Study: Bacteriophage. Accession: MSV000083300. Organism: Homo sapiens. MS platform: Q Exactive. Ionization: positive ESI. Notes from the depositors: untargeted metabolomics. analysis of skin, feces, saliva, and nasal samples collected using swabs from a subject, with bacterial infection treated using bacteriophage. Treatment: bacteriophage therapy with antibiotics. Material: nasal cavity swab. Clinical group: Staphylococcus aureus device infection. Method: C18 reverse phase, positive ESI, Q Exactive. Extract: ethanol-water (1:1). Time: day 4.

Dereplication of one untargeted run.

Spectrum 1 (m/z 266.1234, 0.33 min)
86.060 103 C4H8NO+
87.044 110
97.028 57 C5H5O2+
98.060 188 C5H8NO+
104.071 60 C4H10NO2+
116.070 142 C5H10NO2+
128.070 47 C6H10NO2+
182.081 118 C9H12NO3+ loss of CH8O4
194.081 61 C10H12NO3+ loss of H8O4
212.091 46 C10H14NO4+ loss of 3 H2O
230.102 232 C10H16NO5+ loss of 2 H2O
248.113 999 C10H18NO6+ loss of H2O
266.123 150 C10H20NO7+ precursor
Result: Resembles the [M+H]+ spectrum of a known compound (O=CC(NCC(O)CO)C(O)C(O)C(O)CO, m/z 254.1234); the precursor differs by +C. (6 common, 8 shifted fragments) Likely C10H19NO7, observed as [M+H]+. Treat the relationship as a lead only.

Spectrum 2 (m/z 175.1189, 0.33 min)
56.965 91
60.056 756
70.065 999 C4H8N+
72.081 81 C4H10N+
84.960 56
103.024 103
112.087 89 C5H10N3+ loss of CH5NO2
116.071 717 C5H10NO2+ loss of CH5N3
116.986 49
119.019 65
121.035 75
130.097 263 C5H12N3O+ loss of CH3NO
145.035 48
147.050 165
157.108 50 C6H13N4O+ loss of H2O
158.092 237 C6H12N3O2+ loss of NH3
165.061 99
175.119 924 C6H15N4O2+ precursor
Result: [M+H]+ of C6H14N4O2. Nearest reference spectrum Arginine, N=C(N)NCCCC(N)C(=O)O; the fit is partial, so an isomer is as likely. Belongs to Organic acids and derivatives / Carboxylic acids and derivatives.

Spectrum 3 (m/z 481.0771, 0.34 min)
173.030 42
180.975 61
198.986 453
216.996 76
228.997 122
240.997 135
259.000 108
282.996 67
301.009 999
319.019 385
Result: No annotation.

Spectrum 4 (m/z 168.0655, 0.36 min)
56.965 25
73.029 27 C3H5O2+ loss of C5H5NO
85.028 13 C4H5O2+ loss of C4H5NO
95.060 13
96.044 130 C5H6NO+ loss of C3H4O2
99.044 15 C5H7O2+ loss of C3H3NO
106.065 13 C7H8N+ loss of CH2O3
108.044 22 C6H6NO+ loss of C2H4O2
119.018 26
122.060 77 C7H8NO+ loss of CH2O2
124.039 31 C6H6NO2+ loss of C2H4O
128.023 18
140.034 16 C6H6NO3+ loss of C2H4
140.070 13 C7H10NO2+ loss of CO
145.035 32
150.055 257 C8H8NO2+ loss of H2O
150.091 20
168.065 999 C8H10NO3+ precursor
Result: Composition C8H10NO3+; not identified further.

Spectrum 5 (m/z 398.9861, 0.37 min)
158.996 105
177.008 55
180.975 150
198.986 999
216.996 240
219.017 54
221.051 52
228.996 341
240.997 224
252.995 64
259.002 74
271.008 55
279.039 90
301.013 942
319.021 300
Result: Unknown.

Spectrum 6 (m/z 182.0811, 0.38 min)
86.060 43
87.044 596
91.054 54 C7H7+ loss of C2H5NO3
96.044 671
97.028 50
119.049 199 C8H7O+ loss of CH5NO2
123.044 336 C7H7O2+ loss of C2H5NO
131.019 47
136.076 999 C8H10NO+ loss of CH2O2
147.044 177 C9H7O2+ loss of H2O + NH3
154.035 86
164.071 174
165.055 381 C9H9O3+ loss of NH3
182.081 923 C9H12NO3+ precursor
Result: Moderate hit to Tyrosine, NC(Cc1ccc(O)cc1)C(=O)O; C9H11NO3 as [M+H]+. The formula is firmer than the structure. Class: Organic acids and derivatives / Carboxylic acids and derivatives.

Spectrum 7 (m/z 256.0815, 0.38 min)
85.029 374 C4H5O2+
87.044 148 C4H7O2+
97.028 97 C5H5O2+
124.039 229 C6H6NO2+
126.055 809 C6H8NO2+
131.034 53 C5H7O4+
155.081 61
170.045 364 C7H8NO4+ loss of C4H6O2
174.055 36 C10H8NO2+ loss of CH6O4
192.066 55 C10H10NO3+ loss of CH2O2 + H2O
210.076 54 C10H12NO4+ loss of CH2O2
220.061 56 C11H10NO4+ loss of 2 H2O
224.056 33 C10H10NO5+ loss of CH4O
238.071 156 C11H12NO5+ loss of H2O
238.107 52
256.082 999 C11H14NO6+ precursor
Result: C11H14NO6+; most likely C11H13NO6 as [M+H]+. No structure assigned.

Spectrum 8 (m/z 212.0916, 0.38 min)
87.044 675 C4H7O2+
98.060 49 C5H8NO+
126.055 999 C6H8NO2+ loss of C4H6O2
166.086 48 C9H12NO2+ loss of CH2O2
176.070 42 C10H10NO2+ loss of 2 H2O
180.065 56 C9H10NO3+ loss of CH4O
194.044 109
194.081 179 C10H12NO3+ loss of H2O
212.091 949 C10H14NO4+ precursor
Result: Composition C10H14NO4+; not identified further.

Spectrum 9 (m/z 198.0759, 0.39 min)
87.044 94 C4H7O2+
96.044 9 C5H6NO+
112.039 104 C5H6NO2+ loss of C4H6O2
124.039 9 C6H6NO2+ loss of C3H6O2
126.055 147 C6H8NO2+ loss of C3H4O2
131.055 7
134.060 9 C8H8NO+ loss of CH2O2 + H2O
136.076 7 C8H10NO+ loss of CH2O3
138.055 14 C7H8NO2+ loss of C2H4O2
152.071 55 C8H10NO2+ loss of CH2O2
152.082 7
154.050 26 C7H8NO3+ loss of C2H4O
154.069 7
162.055 14 C9H8NO2+ loss of 2 H2O
175.045 12
180.065 38 C9H10NO3+ loss of H2O
193.003 7
198.076 999 C9H12NO4+ precursor
Result: Composition C9H12NO4+; not identified further.

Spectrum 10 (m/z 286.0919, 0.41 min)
85.028 47 C4H5O2+
106.029 129 C6H4NO+
124.039 999 C6H6NO2+
232.060 53 C12H10NO4+ loss of 3 H2O
250.070 90 C12H12NO5+ loss of 2 H2O
254.066 44 C11H12NO6+ loss of CH4O
268.082 150 C12H14NO6+ loss of H2O
268.119 81
286.092 699 C12H16NO7+ precursor
Result: Composition C12H16NO7+; not identified further.
Structure candidates, most likely first: 25% Buchananine, O=C(OCC1OC(O)C(O)C(O)C1O)c1cccnc1 as [M+H]+; 6% O=CC(O)C(O)C(O)C(O)COC(=O)c1ccncc1 as [M+H]+; 5% O=CC(O)C(O)C(O)C(O)COC(=O)c1cccnc1 as [M+H]+; 3% N-Glucosylnicotinate, O=C(O)c1ccc[n+](C2OC(CO)C(O)C(O)C2O)c1 as [M]+; 61% none of these

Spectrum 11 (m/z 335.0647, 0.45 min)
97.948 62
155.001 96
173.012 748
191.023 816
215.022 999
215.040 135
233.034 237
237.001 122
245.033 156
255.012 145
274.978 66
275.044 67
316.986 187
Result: Not annotated.

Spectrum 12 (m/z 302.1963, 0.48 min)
62.061 51 C2H8NO+
69.034 47 C4H5O+
81.070 41 C6H9+
84.081 45 C5H10N+
85.028 127 C4H5O2+
102.091 931 C5H12NO+
112.039 41 C5H6NO2+
123.044 47 C7H7O2+
123.117 255 C9H15+
128.107 47 C7H14NO+
137.060 50 C8H9O2+
140.034 999 C6H6NO3+
145.049 68 C6H9O4+
151.039 114 C8H7O3+
162.076 67 C6H12NO4+
202.107 366 C9H16NO4+
256.119 46
302.196 895 C15H28NO5+ precursor
Result: Composition C15H28NO5+; not identified further.
Structure candidates for C15H27NO5 [M+H]+, most likely first: 17% CC1(C)CC(O)CC(C)(C)N1CCOC(=O)CCC(=O)O; 5% CC1(C)CC(OC(=O)CCC(=O)O)CC(C)(C)N1CCO; 78% none of these

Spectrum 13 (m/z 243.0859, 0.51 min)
85.029 154 C4H5O2+
95.049 160 C6H7O+
99.044 162 C5H7O2+
111.044 189 C6H7O2+
123.044 154 C7H7O2+
125.023 187 C6H5O3+
125.096 191 C8H13O+
137.060 339 C8H9O2+
139.039 160 C7H7O3+
153.055 147 C8H9O3+ loss of C3H6O3
155.070 200 C8H11O3+ loss of C3H4O3
161.060 209 C10H9O2+ loss of CH6O4
165.055 154 C9H9O3+ loss of C2H6O3
179.071 201 C10H11O3+ loss of CH2O2 + H2O
181.049 134 C9H9O4+ loss of C2H6O2
207.065 257 C11H11O4+ loss of 2 H2O
225.075 234 C11H13O5+ loss of H2O
243.087 999 C11H15O6+ precursor
Result: Level 4: C11H14O6 | [M+H]+.

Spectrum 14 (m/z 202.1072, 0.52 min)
71.049 107 C4H7O+
86.060 729 C4H8NO+
87.044 80 C4H7O2+
88.039 64 C3H6NO2+
98.060 44 C5H8NO+
99.044 999 C5H7O2+
104.071 250 C4H10NO2+ loss of C5H6O2
144.102 47 C7H14NO2+ loss of C2H2O2
156.138 98
166.086 46 C9H12NO2+ loss of 2 H2O
184.097 91 C9H14NO3+ loss of H2O
202.107 73 C9H16NO4+ precursor
Result: Composition C9H16NO4+; not identified further. Class: Carboxylic acids and derivatives.

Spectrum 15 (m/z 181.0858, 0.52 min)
79.054 151 C6H7+
93.070 310 C7H9+ loss of C3H4O3
95.049 284 C6H7O+ loss of C4H6O2
97.065 145 C6H9O+ loss of C4H4O2
99.044 310 C5H7O2+ loss of C5H6O
107.085 240 C8H11+ loss of C2H2O3
111.044 141 C6H7O2+ loss of C4H6O
111.080 244 C7H11O+ loss of C3H2O2
121.065 479 C8H9O+ loss of C2H4O2
123.044 205 C7H7O2+ loss of C3H6O
125.060 140 C7H9O2+ loss of C3H4O
135.044 191 C8H7O2+ loss of C2H6O
135.080 999 C9H11O+ loss of CH2O2
137.060 556 C8H9O2+ loss of C2H4O
139.075 560 C8H11O2+ loss of C2H2O
153.055 172 C8H9O3+ loss of C2H4
163.075 499 C10H11O2+ loss of H2O
181.086 993 C10H13O3+ precursor
Result: Composition C10H13O3+; not identified further.

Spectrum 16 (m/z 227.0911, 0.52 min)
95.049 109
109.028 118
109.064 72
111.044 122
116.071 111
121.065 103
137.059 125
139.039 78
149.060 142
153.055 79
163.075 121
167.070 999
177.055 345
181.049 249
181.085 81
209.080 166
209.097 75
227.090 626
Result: Unknown.

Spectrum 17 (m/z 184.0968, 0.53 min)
69.034 42 C4H5O+
86.060 86 C4H8NO+ loss of C5H6O2
87.044 367 C4H7O2+ loss of C5H7NO
98.060 999 C5H8NO+ loss of C4H6O2
99.044 51 C5H7O2+ loss of C4H7NO
102.091 87 C5H12NO+ loss of C4H2O2
138.091 430 C8H12NO+ loss of CH2O2
166.049 59
166.086 787 C9H12NO2+ loss of H2O
184.096 374 C9H14NO3+ precursor
Result: Composition C9H14NO3+; not identified further.
Structure candidates, most likely first: 31% 4-(4-oxopentanoylamino)butanoic acid, CC(=O)CCC(=O)NCCCC(=O)O as [M+H-H2O]+; 6% 4-(pent-4-ynoylamino)butanoic acid, C#CCCC(=O)NCCCC(=O)O as [M+H]+; 63% none of these

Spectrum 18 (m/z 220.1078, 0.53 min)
82.065 198 C5H8N+
90.055 115 C3H8NO2+
94.065 190 C6H8N+
95.060 658 C5H7N2+
132.081 101 C9H10N+ loss of C2H4N2O2
176.118 999 C10H14N3+ loss of CO2
192.064 48
202.049 46
Result: C11H14N3O2+; most likely C11H13N3O2 as [M+H]+. No structure assigned.

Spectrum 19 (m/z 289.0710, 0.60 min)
62.025 49
111.044 148 C6H7O2+
123.044 286 C7H7O2+
127.039 175 C6H7O3+
135.044 999 C8H7O2+
139.039 418 C7H7O3+
151.039 161 C8H7O3+
163.039 114 C9H7O3+
191.059 233
196.782 64
230.081 220
261.074 80
271.016 187
Result: C15H13O6+; most likely C15H12O6 as [M+H]+. No structure assigned.
Structure candidates for C15H12O6 [M+H]+, most likely first: 12% 2-(3,4-dihydroxyphenyl)-2H-chromene-3,5,7-triol, OC1=Cc2c(O)cc(O)cc2OC1c1ccc(O)c(O)c1; 6% Oc1ccc2c(c1)OC1c3c(O)cc(O)cc3OC2C1O; 5% 2-(2,6-dihydroxyphenyl)-5,7-dihydroxy-4H-chromen-3-one, O=C1Cc2c(O)cc(O)cc2OC1c1c(O)cccc1O; 77% none of these

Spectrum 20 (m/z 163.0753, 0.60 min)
69.034 60 C4H5O+ loss of C6H6O
79.054 96 C6H7+ loss of C4H4O2
91.054 80 C7H7+ loss of C3H4O2
93.070 147 C7H9+ loss of C3H2O2
95.049 60 C6H7O+ loss of C4H4O
105.034 782 C7H5O+ loss of C3H6O
107.049 105 C7H7O+ loss of C3H4O
107.085 200 C8H11+ loss of C2O2
108.044 135
116.966 68
117.070 172 C9H9+ loss of CH2O2
121.065 183 C8H9O+ loss of C2H2O
135.044 175 C8H7O2+ loss of C2H4
135.080 653 C9H11O+ loss of CO
136.076 507
139.982 210
145.064 67 C10H9O+ loss of H2O
163.075 999 C10H11O2+ precursor
Result: Composition C10H11O2+; not identified further.
Structure candidates for C10H10O2 [M+H]+, most likely first: 14% 3,6-Dimethyl-2(3H)-benzofuranone, Cc1ccc2c(c1)OC(=O)C2C; 86% none of these

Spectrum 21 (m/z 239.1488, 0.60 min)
89.060 999 C4H9O2+
133.086 367 C6H13O3+
239.148 69 C10H23O6+ precursor
Result: Composition C10H23O6+; not identified further. Possibly formed in the source.

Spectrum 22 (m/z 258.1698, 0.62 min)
53.939 47
58.066 540 C3H8N+
70.074 45
81.070 80 C6H9+
123.117 204 C9H15+
128.950 58
140.143 70 C9H18N+
156.067 58
165.054 61
218.089 58
240.089 52
258.170 999 C13H24NO4+ precursor
Result: C13H24NO4+; most likely C13H23NO4 as [M+H]+. No structure assigned.
Structure candidates for C13H23NO4 [M+H]+, most likely first: 39% 4-oxo-4-(2,2,6,6-tetramethylpiperidin-4-yl)oxybutanoic acid, CC1(C)CC(OC(=O)CCC(=O)O)CC(C)(C)N1; 7% COC(=O)CC(=O)OC1CC(C)(C)NC(C)(C)C1; 54% none of these

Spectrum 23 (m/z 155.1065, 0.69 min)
67.055 110 C5H7+ loss of C4H8O2
71.049 191 C4H7O+ loss of C5H8O
81.070 138 C6H9+ loss of C3H6O2
85.065 157 C5H9O+ loss of C4H6O
95.049 326 C6H7O+ loss of C3H8O
95.085 397 C7H11+ loss of C2H4O2
97.065 958 C6H9O+ loss of C3H6O
99.044 574 C5H7O2+ loss of C4H8
109.065 331 C7H9O+ loss of C2H6O
109.101 136 C8H13+ loss of CH2O2
111.044 299 C6H7O2+ loss of C3H8
113.096 116 C7H13O+ loss of C2H2O
113.964 147
137.023 122
137.060 107
137.096 181 C9H13O+ loss of H2O
140.047 157
155.107 999 C9H15O2+ precursor
Result: C9H15O2+; most likely C9H14O2 as [M+H]+. No structure assigned.

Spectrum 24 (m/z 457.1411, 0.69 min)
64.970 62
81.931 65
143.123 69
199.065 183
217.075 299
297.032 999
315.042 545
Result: Unassigned.

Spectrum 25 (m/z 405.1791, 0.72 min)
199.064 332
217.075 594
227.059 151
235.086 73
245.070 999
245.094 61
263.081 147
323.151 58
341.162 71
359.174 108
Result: Unassigned.

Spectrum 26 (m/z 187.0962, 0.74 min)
56.965 157
81.070 632 C6H9+
95.085 213 C7H11+ loss of C2H4O4
97.065 93 C6H9O+ loss of C3H6O3
99.080 564 C6H11O+ loss of C3H4O3
109.065 382 C7H9O+ loss of C2H6O3
118.046 75
123.081 305 C8H11O+ loss of CH2O2 + H2O
127.075 351 C7H11O2+ loss of C2H4O2
141.091 999 C8H13O2+ loss of CH2O2
144.081 117
146.060 300
151.076 170 C9H11O2+ loss of 2 H2O
153.031 146
161.049 289
169.086 232 C9H13O3+ loss of H2O
173.008 244
187.095 471 C9H15O4+ precursor
Result: C9H15O4+; most likely C9H14O4 as [M+H]+. No structure assigned.

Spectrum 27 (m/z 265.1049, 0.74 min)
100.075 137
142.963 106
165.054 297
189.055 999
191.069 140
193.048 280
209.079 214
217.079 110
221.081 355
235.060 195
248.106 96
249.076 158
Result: No confident match or formula.

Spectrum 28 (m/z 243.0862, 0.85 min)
61.029 92 C2H5O2+
123.044 94 C7H7O2+
133.028 78 C8H5O2+
137.060 166 C8H9O2+
140.047 593 C7H8O3+•
155.070 999 C8H11O3+ loss of C3H4O3
165.054 195 C9H9O3+ loss of C2H6O3
179.070 87 C10H11O3+ loss of CH2O2 + H2O
181.050 670 C9H9O4+ loss of C2H6O2
193.049 266 C10H9O4+ loss of CH6O2
195.065 157 C10H11O4+ loss of CH4O2
197.048 106
197.080 87 C10H13O4+ loss of CH2O2
207.065 256 C11H11O4+ loss of 2 H2O
215.059 261
225.076 165 C11H13O5+ loss of H2O
233.070 92
243.086 177 C11H15O6+ precursor
Result: C11H15O6+; most likely C11H14O6 as [M+H]+. No structure assigned. Class: Organooxygen compounds.
Structure candidates for C11H14O6 [M+H]+, most likely first: 48% 2,3-dihydroxy-1-(4-hydroxy-3,5-dimethoxyphenyl)propan-1-one, COc1cc(C(=O)C(O)CO)cc(OC)c1O; 4% methyl 2-hydroxy-2-(4-hydroxy-3,5-dimethoxyphenyl)acetate, COC(=O)C(O)c1cc(OC)c(O)c(OC)c1; 48% none of these

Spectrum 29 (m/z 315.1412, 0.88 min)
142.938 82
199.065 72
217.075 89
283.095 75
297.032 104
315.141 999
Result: Unassigned.
